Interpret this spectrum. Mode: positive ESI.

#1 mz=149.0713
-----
59.0495 | 1
75.0051 | 1
84.0115 | 1
104.0493 | 1 <C7H6N+ (CH3NO lost)>
105.0337 | 13 <C7H5O+ (CH4N2 lost)>
121.0767 | 1 <C7H9N2+ (CO lost)>
131.0605 | 2 <C8H7N2+ (H2O lost)>
146.0068 | 1
149.0710 | 100 <C8H9N2O+ (precursor)>
-----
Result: Ion C8H9N2O+, likely [M+H]+ of C8H8N2O; structure open. Confidence 0.93. tR 138 s.

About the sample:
Source: Homo sapiens
Acquired on: Q Exactive
Preparation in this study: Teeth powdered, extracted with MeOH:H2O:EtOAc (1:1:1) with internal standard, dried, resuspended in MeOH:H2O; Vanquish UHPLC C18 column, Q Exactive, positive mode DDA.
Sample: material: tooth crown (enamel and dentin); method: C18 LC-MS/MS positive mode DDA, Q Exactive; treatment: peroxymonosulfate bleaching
Data set: phase 3 300 human teeth samples
